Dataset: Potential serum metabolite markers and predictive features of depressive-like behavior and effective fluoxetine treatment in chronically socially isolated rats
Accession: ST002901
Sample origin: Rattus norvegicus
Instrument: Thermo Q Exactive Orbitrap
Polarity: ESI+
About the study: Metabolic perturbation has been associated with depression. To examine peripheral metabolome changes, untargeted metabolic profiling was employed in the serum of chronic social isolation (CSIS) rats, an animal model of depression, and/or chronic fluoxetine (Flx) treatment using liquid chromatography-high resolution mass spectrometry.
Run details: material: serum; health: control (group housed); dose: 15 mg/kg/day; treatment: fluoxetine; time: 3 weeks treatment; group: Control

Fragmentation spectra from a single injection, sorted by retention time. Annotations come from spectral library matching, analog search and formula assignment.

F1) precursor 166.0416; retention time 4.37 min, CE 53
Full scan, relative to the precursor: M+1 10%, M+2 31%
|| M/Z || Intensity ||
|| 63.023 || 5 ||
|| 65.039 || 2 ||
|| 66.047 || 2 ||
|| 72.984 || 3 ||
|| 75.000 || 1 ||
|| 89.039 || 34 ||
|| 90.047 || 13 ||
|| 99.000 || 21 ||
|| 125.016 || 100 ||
The ion is C9H9ClN+.
Fragment ions: 63.023: C5H3+; 89.039: C7H5+ (loss of C2H4ClN); 90.047: C7H6+•; 99.000: C5H4Cl+ (loss of C4H5N); 125.016: C7H6Cl+ (loss of C2H3N)

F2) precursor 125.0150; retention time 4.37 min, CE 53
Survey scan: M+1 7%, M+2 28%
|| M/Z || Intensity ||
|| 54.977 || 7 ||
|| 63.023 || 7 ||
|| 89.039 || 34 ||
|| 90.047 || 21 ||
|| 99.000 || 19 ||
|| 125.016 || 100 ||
The ion is C7H6Cl+.
Fragment ions: 63.023: C5H3+ (loss of C2H3Cl); 89.039: C7H5+ (loss of HCl); 90.047: C7H6+•; 99.000: C5H4Cl+ (loss of C2H2); 125.016: C7H6Cl+ (precursor)

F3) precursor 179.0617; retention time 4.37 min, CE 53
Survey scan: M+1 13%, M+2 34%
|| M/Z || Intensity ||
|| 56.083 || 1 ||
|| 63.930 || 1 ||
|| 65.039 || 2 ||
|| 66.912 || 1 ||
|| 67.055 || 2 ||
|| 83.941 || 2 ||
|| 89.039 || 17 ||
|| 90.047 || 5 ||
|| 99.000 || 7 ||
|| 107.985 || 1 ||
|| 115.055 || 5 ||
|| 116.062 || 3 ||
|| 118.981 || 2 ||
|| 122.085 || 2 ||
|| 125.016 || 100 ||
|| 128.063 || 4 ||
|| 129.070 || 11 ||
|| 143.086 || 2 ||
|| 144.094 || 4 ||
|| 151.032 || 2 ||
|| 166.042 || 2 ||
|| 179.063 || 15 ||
The ion is C11H12Cl+. Likely class: Benzene and substituted derivatives. Possibly formed in the source.
Fragment ions: 89.039: C7H5+ (loss of C4H7Cl); 99.000: C5H4Cl+ (loss of C6H8); 115.055: C9H7+ (loss of C2H5Cl); 125.016: C7H6Cl+ (loss of C4H6); 129.070: C10H9+ (loss of CH3Cl); 179.063: C11H12Cl+ (precursor)

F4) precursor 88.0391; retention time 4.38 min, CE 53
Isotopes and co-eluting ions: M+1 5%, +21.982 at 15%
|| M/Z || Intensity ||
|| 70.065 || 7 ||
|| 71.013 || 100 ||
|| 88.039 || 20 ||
The ion is C3H6NO2+.
Fragment ions: 71.013: C3H3O2+ (loss of NH3); 88.039: C3H6NO2+ (precursor)

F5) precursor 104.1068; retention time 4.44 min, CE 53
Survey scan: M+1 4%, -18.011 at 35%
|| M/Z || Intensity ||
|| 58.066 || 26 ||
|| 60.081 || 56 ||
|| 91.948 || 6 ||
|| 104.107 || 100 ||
The ion is C5H14NO+. Likely class: Organonitrogen compounds.
Fragment ions: 58.066: C3H8N+ (loss of C2H6O); 60.081: C3H10N+ (loss of C2H4O); 104.107: C5H14NO+ (precursor)

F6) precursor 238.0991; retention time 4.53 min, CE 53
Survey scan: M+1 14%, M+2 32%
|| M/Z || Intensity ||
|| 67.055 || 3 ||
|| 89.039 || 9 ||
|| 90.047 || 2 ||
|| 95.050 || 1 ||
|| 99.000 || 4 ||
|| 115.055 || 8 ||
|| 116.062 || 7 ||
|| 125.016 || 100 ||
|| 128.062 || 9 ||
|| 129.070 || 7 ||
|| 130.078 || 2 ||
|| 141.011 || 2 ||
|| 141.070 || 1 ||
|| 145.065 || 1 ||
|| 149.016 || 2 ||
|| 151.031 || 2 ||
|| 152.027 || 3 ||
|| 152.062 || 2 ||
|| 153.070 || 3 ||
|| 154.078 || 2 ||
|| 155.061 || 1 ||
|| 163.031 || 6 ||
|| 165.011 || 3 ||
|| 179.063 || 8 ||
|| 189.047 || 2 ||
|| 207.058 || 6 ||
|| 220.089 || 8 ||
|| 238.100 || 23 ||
C13H16ClNO, seen as [M+H]+. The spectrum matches Ketamine, CNC1(c2ccccc2Cl)CCCCC1=O (MSI level 2).
Fragment ions: 67.055: C5H7+; 89.039: C7H5+; 99.000: C5H4Cl+; 115.055: C9H7+; 125.016: C7H6Cl+ chlorobenzyl; 129.070: C10H9+; 141.011: C7H6ClO+ (loss of C6H11N); 141.070: C11H9+ (loss of C2H8ClNO); 149.016: C9H6Cl+ (loss of C4H11NO); 151.031: C9H8Cl+ (loss of C4H9NO); 152.027: C8H7ClN+ (loss of C5H10O); 163.031: C10H8Cl+ (loss of C3H9NO); 165.011: C9H6ClO+ (loss of C4H11N); 238.100: C13H17ClNO+ (precursor)

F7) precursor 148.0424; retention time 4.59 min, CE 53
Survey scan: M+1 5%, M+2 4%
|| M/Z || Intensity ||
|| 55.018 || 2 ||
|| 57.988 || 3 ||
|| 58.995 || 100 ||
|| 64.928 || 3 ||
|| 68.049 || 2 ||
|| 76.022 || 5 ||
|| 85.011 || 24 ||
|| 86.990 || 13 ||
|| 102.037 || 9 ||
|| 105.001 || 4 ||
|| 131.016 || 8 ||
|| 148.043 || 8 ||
The ion is C5H10NO2S+. Likely class: Carboxylic acids and derivatives.
Fragment ions: 58.995: C2H3S+ (loss of C3H7NO2); 76.022: C2H6NS+ (loss of C3H4O2); 85.011: C4H5S+ (loss of CH5NO2); 86.990: C3H3OS+ (loss of C2H7NO); 102.037: C4H8NS+ (loss of CH2O2); 105.001: C3H5O2S+ (loss of C2H5N); 131.016: C5H7O2S+ (loss of NH3); 148.043: C5H10NO2S+ (precursor)

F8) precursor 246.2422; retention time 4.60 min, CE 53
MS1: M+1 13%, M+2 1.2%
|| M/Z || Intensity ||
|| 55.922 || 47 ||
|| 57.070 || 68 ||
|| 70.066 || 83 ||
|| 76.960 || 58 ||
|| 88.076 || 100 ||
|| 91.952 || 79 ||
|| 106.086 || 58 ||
The ion is C14H32NO2+.
Fragment ions: 57.070: C4H9+; 70.066: C4H8N+; 88.076: C4H10NO+; 106.086: C4H12NO2+
Chance of each structure: Myristic acid, CCCCCCCCCCCCCC(=O)O as [M+NH4]+: 0.30; 2-[decyl(2-hydroxyethyl)amino]ethanol, CCCCCCCCCCN(CCO)CCO as [M+H]+: 0.25; not listed: 0.45

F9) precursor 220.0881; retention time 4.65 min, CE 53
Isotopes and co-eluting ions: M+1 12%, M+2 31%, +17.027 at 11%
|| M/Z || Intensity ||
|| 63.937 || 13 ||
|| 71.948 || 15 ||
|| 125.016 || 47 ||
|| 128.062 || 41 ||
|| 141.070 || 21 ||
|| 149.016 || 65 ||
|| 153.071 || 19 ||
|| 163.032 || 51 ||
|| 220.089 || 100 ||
The ion is C13H15ClN+. Likely class: Benzene and substituted derivatives.
Fragment ions: 125.016: C7H6Cl+ (loss of C6H9N); 128.062: C10H8+•; 141.070: C11H9+ (loss of C2H6ClN); 149.016: C9H6Cl+ (loss of C4H9N); 163.032: C10H8Cl+ (loss of C3H7N); 220.089: C13H15ClN+ (precursor)

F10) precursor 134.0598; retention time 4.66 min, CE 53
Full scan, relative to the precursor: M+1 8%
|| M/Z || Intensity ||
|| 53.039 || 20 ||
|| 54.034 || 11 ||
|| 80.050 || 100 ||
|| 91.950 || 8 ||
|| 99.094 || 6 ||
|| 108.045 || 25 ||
The ion is C8H8NO+.
Fragment ions: 53.039: C4H5+ (loss of C4H3NO); 54.034: C3H4N+ (loss of C5H4O); 80.050: C5H6N+ (loss of C3H2O); 108.045: C6H6NO+ (loss of C2H2)

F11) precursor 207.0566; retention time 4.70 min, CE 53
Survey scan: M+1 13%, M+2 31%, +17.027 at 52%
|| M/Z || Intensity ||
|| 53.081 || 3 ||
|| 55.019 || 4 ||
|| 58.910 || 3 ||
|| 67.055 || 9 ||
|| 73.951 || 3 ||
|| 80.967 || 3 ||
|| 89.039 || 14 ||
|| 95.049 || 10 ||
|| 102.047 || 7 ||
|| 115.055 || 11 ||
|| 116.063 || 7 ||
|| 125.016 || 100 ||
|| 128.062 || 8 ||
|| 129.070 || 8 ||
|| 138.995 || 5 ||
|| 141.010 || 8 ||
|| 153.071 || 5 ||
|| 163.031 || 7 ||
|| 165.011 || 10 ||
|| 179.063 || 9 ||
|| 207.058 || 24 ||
The ion is C12H12ClO+.
Fragment ions: 55.019: C3H3O+; 67.055: C5H7+; 89.039: C7H5+; 95.049: C6H7O+; 115.055: C9H7+ (loss of C3H5ClO); 125.016: C7H6Cl+ (loss of C5H6O); 129.070: C10H9+ (loss of C2H3ClO); 138.995: C7H4ClO+ (loss of C5H8); 141.010: C7H6ClO+ (loss of C5H6); 153.071: C12H9+ (loss of H3ClO); 163.031: C10H8Cl+ (loss of C2H4O); 165.011: C9H6ClO+ (loss of C3H6); 179.063: C11H12Cl+ (loss of CO); 207.058: C12H12ClO+ (precursor)

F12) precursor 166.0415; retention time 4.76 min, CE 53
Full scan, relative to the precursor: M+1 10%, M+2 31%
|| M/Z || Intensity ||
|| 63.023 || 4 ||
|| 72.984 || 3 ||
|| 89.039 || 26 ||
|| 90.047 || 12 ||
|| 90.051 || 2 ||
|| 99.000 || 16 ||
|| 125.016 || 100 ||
The ion is C9H9ClN+. Likely class: Benzene and substituted derivatives.
Fragment ions: 63.023: C5H3+; 89.039: C7H5+ (loss of C2H4ClN); 90.047: C7H6+•; 99.000: C5H4Cl+ (loss of C4H5N); 125.016: C7H6Cl+ (loss of C2H3N)

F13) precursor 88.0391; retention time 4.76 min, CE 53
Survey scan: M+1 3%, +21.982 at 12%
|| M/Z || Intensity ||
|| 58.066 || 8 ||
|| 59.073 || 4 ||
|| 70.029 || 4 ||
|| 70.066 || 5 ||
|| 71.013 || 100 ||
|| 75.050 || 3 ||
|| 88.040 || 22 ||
The ion is C3H6NO2+.
Fragment ions: 71.013: C3H3O2+ (loss of NH3); 88.040: C3H6NO2+ (precursor)

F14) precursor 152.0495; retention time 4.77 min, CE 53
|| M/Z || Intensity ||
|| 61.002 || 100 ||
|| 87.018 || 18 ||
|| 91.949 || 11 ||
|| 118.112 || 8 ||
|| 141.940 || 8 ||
No annotation.

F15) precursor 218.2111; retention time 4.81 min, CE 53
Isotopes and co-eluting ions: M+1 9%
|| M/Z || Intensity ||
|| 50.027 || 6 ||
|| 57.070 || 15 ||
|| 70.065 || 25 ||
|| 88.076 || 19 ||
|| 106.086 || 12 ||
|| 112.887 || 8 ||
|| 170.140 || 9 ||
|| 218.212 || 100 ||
The ion is C12H28NO2+.
Fragment ions: 57.070: C4H9+; 218.212: C12H28NO2+ (precursor)

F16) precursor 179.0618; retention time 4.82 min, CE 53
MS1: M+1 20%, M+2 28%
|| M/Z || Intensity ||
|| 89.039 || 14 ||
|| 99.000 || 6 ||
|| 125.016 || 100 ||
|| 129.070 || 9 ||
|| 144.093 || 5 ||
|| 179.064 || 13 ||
The ion is C11H12Cl+.
Fragment ions: 89.039: C7H5+ (loss of C4H7Cl); 99.000: C5H4Cl+ (loss of C6H8); 125.016: C7H6Cl+ (loss of C4H6); 129.070: C10H9+ (loss of CH3Cl); 179.064: C11H12Cl+ (precursor)
Chance of each structure for C11H13ClO [M+H-H2O]+: 1-(2-chlorophenyl)cyclopentan-1-ol, OC1(c2ccccc2Cl)CCCC1: 0.03; (2-chlorophenyl)-cyclobutylmethanol, OC(c1ccccc1Cl)C1CCC1: 0.03; 1-[(2-chlorophenyl)methyl]cyclobutan-1-ol, OC1(Cc2ccccc2Cl)CCC1: 0.03; (4-chlorophenyl)-cyclobutylmethanol, OC(c1ccc(Cl)cc1)C1CCC1: 0.03; not listed: 0.88

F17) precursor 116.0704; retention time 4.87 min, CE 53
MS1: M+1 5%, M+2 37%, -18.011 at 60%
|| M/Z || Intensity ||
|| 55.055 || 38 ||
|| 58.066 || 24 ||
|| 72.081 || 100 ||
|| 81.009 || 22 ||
The ion is C5H10NO2+.
Fragment ions: 55.055: C4H7+ (loss of CH3NO2); 58.066: C3H8N+ (loss of C2H2O2); 72.081: C4H10N+ (loss of CO2)

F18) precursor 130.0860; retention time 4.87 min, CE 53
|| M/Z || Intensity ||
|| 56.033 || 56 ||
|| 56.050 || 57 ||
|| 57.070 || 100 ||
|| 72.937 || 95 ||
The ion is C6H12NO2+.
Fragment ions: 56.050: C3H6N+ (loss of C3H6O2); 57.070: C4H9+ (loss of C2H3NO2)

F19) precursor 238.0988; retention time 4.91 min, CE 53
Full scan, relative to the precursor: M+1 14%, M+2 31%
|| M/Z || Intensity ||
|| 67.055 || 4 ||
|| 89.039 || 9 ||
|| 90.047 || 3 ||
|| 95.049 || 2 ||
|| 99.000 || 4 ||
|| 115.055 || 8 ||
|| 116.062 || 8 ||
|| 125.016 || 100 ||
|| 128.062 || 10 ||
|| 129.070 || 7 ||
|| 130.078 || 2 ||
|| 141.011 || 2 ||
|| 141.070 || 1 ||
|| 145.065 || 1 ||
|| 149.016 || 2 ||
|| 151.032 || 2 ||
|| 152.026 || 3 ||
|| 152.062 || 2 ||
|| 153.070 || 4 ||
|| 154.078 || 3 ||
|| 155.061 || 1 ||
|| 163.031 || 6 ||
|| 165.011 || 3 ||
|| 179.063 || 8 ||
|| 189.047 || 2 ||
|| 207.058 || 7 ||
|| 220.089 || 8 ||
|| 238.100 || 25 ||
Level 2: Ketamine | C13H16ClNO | [M+H]+ | C1(=O)CCCCC1(NC)c1ccccc1Cl. (Benzenoids > Benzene and substituted derivatives).
Fragment ions: 67.055: C5H7+; 89.039: C7H5+; 99.000: C5H4Cl+; 115.055: C9H7+; 125.016: C7H6Cl+ chlorobenzyl; 128.062: C10H8+•; 129.070: C10H9+; 141.011: C7H6ClO+ (loss of C6H11N); 141.070: C11H9+ (loss of C2H8ClNO); 149.016: C9H6Cl+ (loss of C4H11NO); 151.032: C9H8Cl+ (loss of C4H9NO); 152.026: C8H7ClN+ (loss of C5H10O); 163.031: C10H8Cl+ (loss of C3H9NO); 165.011: C9H6ClO+ (loss of C4H11N); 238.100: C13H17ClNO+ (precursor)

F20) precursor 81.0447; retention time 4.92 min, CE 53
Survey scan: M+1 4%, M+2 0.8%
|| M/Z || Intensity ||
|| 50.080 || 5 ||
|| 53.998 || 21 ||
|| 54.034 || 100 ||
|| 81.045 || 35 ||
The ion is C4H5N2+.
Fragment ions: 54.034: C3H4N+ (loss of HCN); 81.045: C4H5N2+ (precursor)
Chance of each structure for C4H4N2 [M+H]+: Pyrimidine, c1cncnc1: 0.15; Pyrazine, c1cnccn1: 0.06; not listed: 0.79

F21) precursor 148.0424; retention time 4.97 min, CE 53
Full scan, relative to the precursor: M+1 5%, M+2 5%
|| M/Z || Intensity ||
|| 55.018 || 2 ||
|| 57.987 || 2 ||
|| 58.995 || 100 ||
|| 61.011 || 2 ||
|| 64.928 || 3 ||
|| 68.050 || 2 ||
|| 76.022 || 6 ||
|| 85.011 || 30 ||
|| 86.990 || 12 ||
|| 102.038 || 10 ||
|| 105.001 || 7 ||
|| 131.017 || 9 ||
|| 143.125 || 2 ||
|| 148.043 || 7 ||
The ion is C5H10NO2S+. Likely class: Carboxylic acids and derivatives.
Fragment ions: 58.995: C2H3S+ (loss of C3H7NO2); 76.022: C2H6NS+ (loss of C3H4O2); 85.011: C4H5S+ (loss of CH5NO2); 86.990: C3H3OS+ (loss of C2H7NO); 102.038: C4H8NS+ (loss of CH2O2); 105.001: C3H5O2S+ (loss of C2H5N); 131.017: C5H7O2S+ (loss of NH3); 148.043: C5H10NO2S+ (precursor)

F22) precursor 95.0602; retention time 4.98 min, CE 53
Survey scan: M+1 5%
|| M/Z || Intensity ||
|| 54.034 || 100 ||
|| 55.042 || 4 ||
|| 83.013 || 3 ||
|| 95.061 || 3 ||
The ion is C5H7N2+.
Fragment ions: 54.034: C3H4N+ (loss of C2H3N); 95.061: C5H7N2+ (precursor)
